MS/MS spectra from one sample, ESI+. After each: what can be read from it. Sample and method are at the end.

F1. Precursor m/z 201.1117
79.0541; 19 (C6H7+)
81.0697; 12 (C6H9+)
93.0697; 23 (C7H9+)
95.0853; 10 (C7H11+)
105.0696; 7 (C8H9+ (C2H8O4 lost))
109.1010; 17 (C8H13+ (C2H4O4 lost))
119.0853; 22 (C9H11+ (CH6O4 lost))
121.1009; 16 (C9H13+ (CH4O4 lost))
123.0439; 7 (C7H7O2+ (C3H10O2 lost))
123.0801; 10 (C8H11O+ (C2H6O3 lost))
137.0959; 24 (C9H13O+ (CH2O2 + H2O lost))
145.1009; 12
147.0801; 25 (C10H11O+ (3 H2O lost))
154.0939; 9
158.0526; 13
165.0907; 100 (C10H13O2+ (2 H2O lost))
183.1014; 55 (C10H15O3+ (H2O lost))
201.1116; 48 (precursor)
-> Ion C10H17O4+, likely [M+H]+ of C10H16O4; structure open. Retention time: 433 s.

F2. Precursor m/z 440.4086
57.0701; 3 (C4H9+)
62.0602; 14 (C2H8NO+)
81.0697; 2
83.0853; 1
84.0806; 3 (C5H10N+)
85.0646; 6 (C5H9O+)
102.0911; 14 (C5H12NO+)
123.1166; 4 (C9H15+)
184.1691; 1
201.1634; 1
283.2624; 38 (C18H35O2+)
284.2659; 4
300.2889; 10 (C18H38NO2+)
301.2919; 1
340.3200; 63 (C21H42NO2+)
341.3232; 9
384.3465; 2
440.4085; 100 (precursor)
-> Ion C27H54NO3+, likely [M+H]+ of C27H53NO3; structure open. Likely class: Fatty Acyls. Retention time: 438 s.
Candidates for C27H53NO3 [M+H]+, with the chance of each: CCCCCCCCCCCCCCCC(=O)OCCN1C(C)(C)CC(O)CC1(C)C (in silico): 0.20; none of these: 0.80

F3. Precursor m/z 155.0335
53.0388; 1
58.0653; 3
67.0542; 2
72.9369; 1
81.0334; 2
109.0282; 23 (C6H5O2+ (CH2O2 lost))
109.1010; 1
110.0316; 1
113.0165; 1
113.9634; 3
114.0912; 9
127.0387; 60 (C6H7O3+ (CO lost))
128.0421; 3
131.9741; 1
137.0231; 100 (C7H5O3+ (H2O lost))
138.0265; 6
155.0335; 7 (precursor)
-> Ion C7H7O4+, likely [M+H]+ of C7H6O4; structure open. Retention time: 438 s.
Candidates for C7H6O4 [M+H]+, with the chance of each: Xylaric acid, O=C(O)Cc1coccc1=O: 0.04; 2,3-Dihydroxybenzoic acid, O=C(O)c1cccc(O)c1O: 0.04; 3,7-Dihydroxytropolone, O=c1c(O)cccc(O)c1O: 0.03; none of these: 0.89

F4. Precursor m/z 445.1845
69.0698; 9 (C5H9+)
133.0282; 2
161.0231; 3
165.0544; 9 (C9H9O3+)
177.0542; 3
189.0178; 6
191.0334; 5 (C10H7O4+)
193.0492; 15 (C10H9O4+)
195.0649; 10 (C10H11O4+)
207.0284; 3
209.0441; 8 (C10H9O5+)
219.0284; 19 (C11H7O5+)
223.0597; 100 (C11H11O5+)
224.0629; 8
237.0389; 5 (C11H9O6+)
251.0545; 83 (C12H11O6+)
252.0579; 6
427.1737; 3
-> Composition C24H29O8+; not identified further. Retention time: 431 s.

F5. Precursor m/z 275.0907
107.0489; 1 (C7H7O+)
171.0435; 1 (C11H7O2+)
185.0592; 4 (C12H9O2+ (C3H6O3 lost))
187.0751; 1 (C12H11O2+ (C3H4O3 lost))
189.0544; 1 (C11H9O3+ (C4H6O2 lost))
201.0904; 1 (C13H13O2+ (C2H2O3 lost))
203.0698; 1 (C12H11O3+ (C3H4O2 lost))
211.0748; 1 (C14H11O2+ (CH2O2 + H2O lost))
213.0542; 1 (C13H9O3+ (C2H6O2 lost))
229.0854; 3 (C14H13O3+ (CH2O2 lost))
230.0560; 1
231.0646; 15 (C13H11O4+ (C2H4O lost))
232.0684; 1
235.1686; 3
239.0701; 1 (C15H11O3+ (2 H2O lost))
257.0802; 14 (C15H13O4+ (H2O lost))
258.0837; 1
275.0908; 100 (precursor)
-> Composition C15H15O5+; not identified further. Retention time: 434 s.

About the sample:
Organism or sample type: Alternaria
Mass spectrometer: Q Exactive
Study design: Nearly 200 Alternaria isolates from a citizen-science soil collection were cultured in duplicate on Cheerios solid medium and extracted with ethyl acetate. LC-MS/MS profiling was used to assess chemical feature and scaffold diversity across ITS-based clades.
Time: 3 weeks
Material: fungal culture extract
Method: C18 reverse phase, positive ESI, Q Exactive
Extract: ethyl acetate
Title: Chemical and Genetic Fungal Diversity
Keywords: LCMS, ALTERNARIA
Accession: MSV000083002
